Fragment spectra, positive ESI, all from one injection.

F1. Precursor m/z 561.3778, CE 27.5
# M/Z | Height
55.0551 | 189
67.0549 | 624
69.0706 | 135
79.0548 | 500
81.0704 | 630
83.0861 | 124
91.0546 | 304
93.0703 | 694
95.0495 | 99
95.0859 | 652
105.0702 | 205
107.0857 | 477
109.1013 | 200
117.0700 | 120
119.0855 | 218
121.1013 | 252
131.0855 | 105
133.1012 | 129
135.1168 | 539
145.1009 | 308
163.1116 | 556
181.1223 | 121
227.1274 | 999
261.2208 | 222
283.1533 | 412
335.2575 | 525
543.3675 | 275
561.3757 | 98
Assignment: Composition C33H53O7+; not identified further.
Peaks: 55.0551: C4H7+ | 67.0549: C5H7+ | 69.0706: C5H9+ | 79.0548: C6H7+ | 81.0704: C6H9+ | 83.0861: C6H11+ | 91.0546: C7H7+ | 93.0703: C7H9+ | 95.0495: C6H7O+ | 95.0859: C7H11+ | 105.0702: C8H9+ | 107.0857: C8H11+ | 109.1013: C8H13+ | 117.0700: C9H9+ | 119.0855: C9H11+ | 121.1013: C9H13+ | 131.0855: C10H11+ | 133.1012: C10H13+ | 135.1168: C10H15+ | 145.1009: C11H13+ | 163.1116: C11H15O+ | 181.1223: C11H17O2+ | 227.1274: C12H19O4+ | 261.2208: C18H29O+ | 283.1533: C15H23O5+ | 335.2575: C21H35O3+ | 543.3675: C33H51O6+ loss of H2O | 561.3757: precursor

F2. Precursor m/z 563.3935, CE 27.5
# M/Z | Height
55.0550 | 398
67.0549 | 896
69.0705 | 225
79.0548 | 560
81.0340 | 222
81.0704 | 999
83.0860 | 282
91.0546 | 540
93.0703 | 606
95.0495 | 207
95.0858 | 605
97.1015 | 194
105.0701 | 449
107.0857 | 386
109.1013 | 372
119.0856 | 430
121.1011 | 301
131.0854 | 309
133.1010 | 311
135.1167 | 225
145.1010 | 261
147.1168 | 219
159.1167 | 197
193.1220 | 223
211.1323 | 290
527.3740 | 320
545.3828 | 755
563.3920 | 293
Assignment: Composition C33H55O7+; not identified further.
Peaks: 55.0550: C4H7+ | 67.0549: C5H7+ | 69.0705: C5H9+ | 79.0548: C6H7+ | 81.0340: C5H5O+ | 81.0704: C6H9+ | 83.0860: C6H11+ | 91.0546: C7H7+ | 93.0703: C7H9+ | 95.0495: C6H7O+ | 95.0858: C7H11+ | 97.1015: C7H13+ | 105.0701: C8H9+ | 107.0857: C8H11+ | 109.1013: C8H13+ | 119.0856: C9H11+ | 121.1011: C9H13+ | 131.0854: C10H11+ | 133.1010: C10H13+ | 135.1167: C10H15+ | 145.1010: C11H13+ | 147.1168: C11H15+ | 159.1167: C12H15+ | 193.1220: C12H17O2+ | 211.1323: C12H19O3+ | 527.3740: C33H51O5+ loss of 2 H2O | 545.3828: C33H53O6+ loss of H2O | 563.3920: precursor

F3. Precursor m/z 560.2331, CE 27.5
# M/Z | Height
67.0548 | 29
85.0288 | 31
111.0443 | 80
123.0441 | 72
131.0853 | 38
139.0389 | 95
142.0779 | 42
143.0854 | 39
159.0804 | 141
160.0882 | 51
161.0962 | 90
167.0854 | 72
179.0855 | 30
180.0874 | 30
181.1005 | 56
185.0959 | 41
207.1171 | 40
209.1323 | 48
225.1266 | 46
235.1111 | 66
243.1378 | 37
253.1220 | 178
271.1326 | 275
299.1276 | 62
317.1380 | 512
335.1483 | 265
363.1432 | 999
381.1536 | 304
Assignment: C25H38NO13+; most likely C25H34O13 as [M+NH4]+. No structure assigned.
Peaks: 111.0443: C6H7O2+ | 123.0441: C7H7O2+ | 139.0389: C7H7O3+ | 159.0804: C11H11O+ | 161.0962: C11H13O+ | 167.0854: C13H11+ | 181.1005: C14H13+ | 185.0959: C13H13O+ | 207.1171: C16H15+ | 209.1323: C16H17+ | 225.1266: C16H17O+ | 235.1111: C17H15O+ | 253.1220: C17H17O2+ | 271.1326: C17H19O3+ | 299.1276: C18H19O4+ | 317.1380: C18H21O5+ | 335.1483: C18H23O6+ | 363.1432: C19H23O7+ loss of C6H15NO6 | 381.1536: C19H25O8+ loss of C6H13NO5

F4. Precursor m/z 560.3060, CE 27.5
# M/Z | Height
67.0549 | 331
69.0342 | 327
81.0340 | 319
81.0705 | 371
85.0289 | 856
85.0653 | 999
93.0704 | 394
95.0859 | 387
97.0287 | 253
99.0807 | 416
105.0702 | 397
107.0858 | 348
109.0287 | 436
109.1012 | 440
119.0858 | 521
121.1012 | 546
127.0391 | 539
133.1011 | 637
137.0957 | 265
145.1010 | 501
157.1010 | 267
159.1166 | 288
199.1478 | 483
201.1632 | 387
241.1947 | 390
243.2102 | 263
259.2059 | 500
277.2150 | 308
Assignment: C27H46NO11+; most likely C27H42O11 as [M+NH4]+. No structure assigned.
Peaks: 67.0549: C5H7+ | 69.0342: C4H5O+ | 81.0340: C5H5O+ | 81.0705: C6H9+ | 85.0289: C4H5O2+ | 85.0653: C5H9O+ | 93.0704: C7H9+ | 95.0859: C7H11+ | 97.0287: C5H5O2+ | 99.0807: C6H11O+ | 105.0702: C8H9+ | 107.0858: C8H11+ | 109.0287: C6H5O2+ | 109.1012: C8H13+ | 119.0858: C9H11+ | 121.1012: C9H13+ | 127.0391: C6H7O3+ | 133.1011: C10H13+ | 137.0957: C9H13O+ | 145.1010: C11H13+ | 157.1010: C12H13+ | 159.1166: C12H15+ | 199.1478: C15H19+ | 201.1632: C15H21+ | 241.1947: C18H25+ | 243.2102: C18H27+ | 259.2059: C18H27O+ | 277.2150: C18H29O2+

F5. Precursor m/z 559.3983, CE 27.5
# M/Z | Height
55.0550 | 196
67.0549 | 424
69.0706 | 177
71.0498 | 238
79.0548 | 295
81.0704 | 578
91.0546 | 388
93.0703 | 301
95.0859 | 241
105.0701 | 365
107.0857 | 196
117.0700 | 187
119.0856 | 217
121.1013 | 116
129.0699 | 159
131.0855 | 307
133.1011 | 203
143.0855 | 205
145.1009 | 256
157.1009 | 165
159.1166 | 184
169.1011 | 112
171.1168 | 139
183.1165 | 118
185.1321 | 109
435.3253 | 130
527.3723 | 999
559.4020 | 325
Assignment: Composition C34H55O6+; not identified further.
Peaks: 55.0550: C4H7+ | 67.0549: C5H7+ | 69.0706: C5H9+ | 71.0498: C4H7O+ | 79.0548: C6H7+ | 81.0704: C6H9+ | 91.0546: C7H7+ | 93.0703: C7H9+ | 95.0859: C7H11+ | 105.0701: C8H9+ | 107.0857: C8H11+ | 117.0700: C9H9+ | 119.0856: C9H11+ | 121.1013: C9H13+ | 129.0699: C10H9+ | 131.0855: C10H11+ | 133.1011: C10H13+ | 143.0855: C11H11+ | 145.1009: C11H13+ | 157.1009: C12H13+ | 159.1166: C12H15+ | 169.1011: C13H13+ | 171.1168: C13H15+ | 183.1165: C14H15+ | 185.1321: C14H17+ | 527.3723: C33H51O5+ loss of CH4O | 559.4020: precursor

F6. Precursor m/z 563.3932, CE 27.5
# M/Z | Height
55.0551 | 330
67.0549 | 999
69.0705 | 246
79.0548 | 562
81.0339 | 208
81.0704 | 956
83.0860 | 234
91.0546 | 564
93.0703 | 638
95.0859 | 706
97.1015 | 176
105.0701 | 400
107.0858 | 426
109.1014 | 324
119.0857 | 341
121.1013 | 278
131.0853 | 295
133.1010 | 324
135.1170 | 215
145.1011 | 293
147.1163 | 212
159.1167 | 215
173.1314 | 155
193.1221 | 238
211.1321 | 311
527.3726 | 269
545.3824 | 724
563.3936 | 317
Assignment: Composition C33H55O7+; not identified further.
Peaks: 55.0551: C4H7+ | 67.0549: C5H7+ | 69.0705: C5H9+ | 79.0548: C6H7+ | 81.0339: C5H5O+ | 81.0704: C6H9+ | 83.0860: C6H11+ | 91.0546: C7H7+ | 93.0703: C7H9+ | 95.0859: C7H11+ | 97.1015: C7H13+ | 105.0701: C8H9+ | 107.0858: C8H11+ | 109.1014: C8H13+ | 119.0857: C9H11+ | 121.1013: C9H13+ | 131.0853: C10H11+ | 133.1010: C10H13+ | 135.1170: C10H15+ | 145.1011: C11H13+ | 147.1163: C11H15+ | 159.1167: C12H15+ | 173.1314: C13H17+ | 193.1221: C12H17O2+ | 211.1321: C12H19O3+ | 527.3726: C33H51O5+ loss of 2 H2O | 545.3824: C33H53O6+ loss of H2O | 563.3936: precursor

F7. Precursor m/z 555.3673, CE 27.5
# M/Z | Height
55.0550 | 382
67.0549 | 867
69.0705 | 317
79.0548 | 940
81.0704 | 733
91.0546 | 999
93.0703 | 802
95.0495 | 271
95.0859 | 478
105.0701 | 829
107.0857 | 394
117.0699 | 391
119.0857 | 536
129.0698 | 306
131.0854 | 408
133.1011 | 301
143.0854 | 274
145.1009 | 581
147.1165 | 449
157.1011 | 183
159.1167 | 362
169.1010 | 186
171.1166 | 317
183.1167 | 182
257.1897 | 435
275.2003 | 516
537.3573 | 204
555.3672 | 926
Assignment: Composition C34H51O6+; not identified further.
Peaks: 55.0550: C4H7+ | 67.0549: C5H7+ | 69.0705: C5H9+ | 79.0548: C6H7+ | 81.0704: C6H9+ | 91.0546: C7H7+ | 93.0703: C7H9+ | 95.0495: C6H7O+ | 95.0859: C7H11+ | 105.0701: C8H9+ | 107.0857: C8H11+ | 117.0699: C9H9+ | 119.0857: C9H11+ | 129.0698: C10H9+ | 131.0854: C10H11+ | 133.1011: C10H13+ | 143.0854: C11H11+ | 145.1009: C11H13+ | 147.1165: C11H15+ | 157.1011: C12H13+ | 159.1167: C12H15+ | 169.1010: C13H13+ | 171.1166: C13H15+ | 183.1167: C14H15+ | 257.1897: C18H25O+ | 275.2003: C18H27O2+ | 537.3573: C34H49O5+ loss of H2O | 555.3672: precursor

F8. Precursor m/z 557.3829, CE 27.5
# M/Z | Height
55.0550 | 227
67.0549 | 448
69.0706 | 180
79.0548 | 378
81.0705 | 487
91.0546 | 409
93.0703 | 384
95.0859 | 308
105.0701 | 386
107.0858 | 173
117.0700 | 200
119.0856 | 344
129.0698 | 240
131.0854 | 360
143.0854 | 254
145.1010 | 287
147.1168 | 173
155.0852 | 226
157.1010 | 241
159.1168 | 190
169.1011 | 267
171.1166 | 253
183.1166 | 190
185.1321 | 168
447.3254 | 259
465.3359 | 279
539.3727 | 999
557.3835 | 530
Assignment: Composition C34H53O6+; not identified further.
Peaks: 55.0550: C4H7+ | 67.0549: C5H7+ | 69.0706: C5H9+ | 79.0548: C6H7+ | 81.0705: C6H9+ | 91.0546: C7H7+ | 93.0703: C7H9+ | 95.0859: C7H11+ | 105.0701: C8H9+ | 107.0858: C8H11+ | 117.0700: C9H9+ | 119.0856: C9H11+ | 129.0698: C10H9+ | 131.0854: C10H11+ | 143.0854: C11H11+ | 145.1010: C11H13+ | 147.1168: C11H15+ | 155.0852: C12H11+ | 157.1010: C12H13+ | 159.1168: C12H15+ | 169.1011: C13H13+ | 171.1166: C13H15+ | 183.1166: C14H15+ | 185.1321: C14H17+ | 447.3254: C31H43O2+ loss of C3H10O4 | 465.3359: C31H45O3+ loss of C3H8O3 | 539.3727: C34H51O5+ loss of H2O | 557.3835: precursor

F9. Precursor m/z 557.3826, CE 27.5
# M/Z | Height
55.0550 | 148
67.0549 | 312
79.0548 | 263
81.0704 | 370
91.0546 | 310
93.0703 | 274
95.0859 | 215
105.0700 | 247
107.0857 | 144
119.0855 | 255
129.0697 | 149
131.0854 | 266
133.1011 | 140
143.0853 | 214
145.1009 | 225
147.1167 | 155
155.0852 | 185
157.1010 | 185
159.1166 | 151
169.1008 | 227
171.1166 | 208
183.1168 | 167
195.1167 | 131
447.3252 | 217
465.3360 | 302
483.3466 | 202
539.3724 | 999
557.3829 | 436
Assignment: Composition C34H53O6+; not identified further.
Peaks: 55.0550: C4H7+ | 67.0549: C5H7+ | 79.0548: C6H7+ | 81.0704: C6H9+ | 91.0546: C7H7+ | 93.0703: C7H9+ | 95.0859: C7H11+ | 105.0700: C8H9+ | 107.0857: C8H11+ | 119.0855: C9H11+ | 129.0697: C10H9+ | 131.0854: C10H11+ | 133.1011: C10H13+ | 143.0853: C11H11+ | 145.1009: C11H13+ | 147.1167: C11H15+ | 155.0852: C12H11+ | 157.1010: C12H13+ | 159.1166: C12H15+ | 169.1008: C13H13+ | 171.1166: C13H15+ | 183.1168: C14H15+ | 195.1167: C15H15+ | 447.3252: C31H43O2+ loss of C3H10O4 | 465.3360: C31H45O3+ loss of C3H8O3 | 483.3466: C31H47O4+ loss of C3H6O2 | 539.3724: C34H51O5+ loss of H2O | 557.3829: precursor

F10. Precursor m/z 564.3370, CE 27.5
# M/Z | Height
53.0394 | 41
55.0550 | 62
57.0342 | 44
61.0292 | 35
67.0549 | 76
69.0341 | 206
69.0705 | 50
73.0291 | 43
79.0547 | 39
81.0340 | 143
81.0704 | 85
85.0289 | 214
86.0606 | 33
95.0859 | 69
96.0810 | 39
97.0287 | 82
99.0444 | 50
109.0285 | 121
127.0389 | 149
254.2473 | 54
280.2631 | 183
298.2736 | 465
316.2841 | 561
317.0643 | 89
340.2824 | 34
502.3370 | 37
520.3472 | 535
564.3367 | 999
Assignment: C27H50NO11+; most likely C27H49NO11 as [M+H]+. No structure assigned.
Peaks: 53.0394: C4H5+ | 55.0550: C4H7+ | 57.0342: C3H5O+ | 61.0292: C2H5O2+ | 67.0549: C5H7+ | 69.0341: C4H5O+ | 69.0705: C5H9+ | 73.0291: C3H5O2+ | 79.0547: C6H7+ | 81.0340: C5H5O+ | 81.0704: C6H9+ | 85.0289: C4H5O2+ | 86.0606: C4H8NO+ | 95.0859: C7H11+ | 96.0810: C6H10N+ | 97.0287: C5H5O2+ | 99.0444: C5H7O2+ | 109.0285: C6H5O2+ | 127.0389: C6H7O3+ | 254.2473: C16H32NO+ | 280.2631: C18H34NO+ | 298.2736: C18H36NO2+ | 316.2841: C18H38NO3+ | 502.3370: C26H48NO8+ loss of CH2O3 | 520.3472: C26H50NO9+ loss of CO2 | 564.3367: precursor

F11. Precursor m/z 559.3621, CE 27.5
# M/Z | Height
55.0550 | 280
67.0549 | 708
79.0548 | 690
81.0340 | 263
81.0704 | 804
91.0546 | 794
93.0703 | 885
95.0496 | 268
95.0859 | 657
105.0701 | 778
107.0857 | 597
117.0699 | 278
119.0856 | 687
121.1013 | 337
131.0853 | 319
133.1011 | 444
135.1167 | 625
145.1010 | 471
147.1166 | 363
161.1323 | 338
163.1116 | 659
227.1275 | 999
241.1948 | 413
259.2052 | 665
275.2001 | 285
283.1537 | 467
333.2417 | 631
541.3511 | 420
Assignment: Composition C33H51O7+; not identified further.
Peaks: 55.0550: C4H7+ | 67.0549: C5H7+ | 79.0548: C6H7+ | 81.0340: C5H5O+ | 81.0704: C6H9+ | 91.0546: C7H7+ | 93.0703: C7H9+ | 95.0496: C6H7O+ | 95.0859: C7H11+ | 105.0701: C8H9+ | 107.0857: C8H11+ | 117.0699: C9H9+ | 119.0856: C9H11+ | 121.1013: C9H13+ | 131.0853: C10H11+ | 133.1011: C10H13+ | 135.1167: C10H15+ | 145.1010: C11H13+ | 147.1166: C11H15+ | 161.1323: C12H17+ | 163.1116: C11H15O+ | 227.1275: C12H19O4+ | 241.1948: C18H25+ | 259.2052: C18H27O+ | 275.2001: C18H27O2+ | 283.1537: C15H23O5+ | 333.2417: C21H33O3+ | 541.3511: C33H49O6+ loss of H2O

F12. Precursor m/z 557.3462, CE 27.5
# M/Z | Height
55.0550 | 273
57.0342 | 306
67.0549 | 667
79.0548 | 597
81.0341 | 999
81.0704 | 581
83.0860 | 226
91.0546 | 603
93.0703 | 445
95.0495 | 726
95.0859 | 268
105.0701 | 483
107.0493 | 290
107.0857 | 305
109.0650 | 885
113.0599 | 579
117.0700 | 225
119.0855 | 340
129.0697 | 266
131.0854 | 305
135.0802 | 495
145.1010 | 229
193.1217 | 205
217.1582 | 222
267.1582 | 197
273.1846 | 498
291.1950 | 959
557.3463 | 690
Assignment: Composition C33H49O7+; not identified further.
Peaks: 55.0550: C4H7+ | 57.0342: C3H5O+ | 67.0549: C5H7+ | 79.0548: C6H7+ | 81.0341: C5H5O+ | 81.0704: C6H9+ | 83.0860: C6H11+ | 91.0546: C7H7+ | 93.0703: C7H9+ | 95.0495: C6H7O+ | 95.0859: C7H11+ | 105.0701: C8H9+ | 107.0493: C7H7O+ | 107.0857: C8H11+ | 109.0650: C7H9O+ | 113.0599: C6H9O2+ | 117.0700: C9H9+ | 119.0855: C9H11+ | 129.0697: C10H9+ | 131.0854: C10H11+ | 135.0802: C9H11O+ | 145.1010: C11H13+ | 193.1217: C12H17O2+ | 217.1582: C15H21O+ | 267.1582: C15H23O4+ | 273.1846: C18H25O2+ | 291.1950: C18H27O3+ | 557.3463: precursor

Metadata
Organism listed for the study: Dioscorea bulbifera
Instrument: Q Exactive
Project: Reference metabolome of Dioscorea bulbifera, several tissues, redundant spectra removed
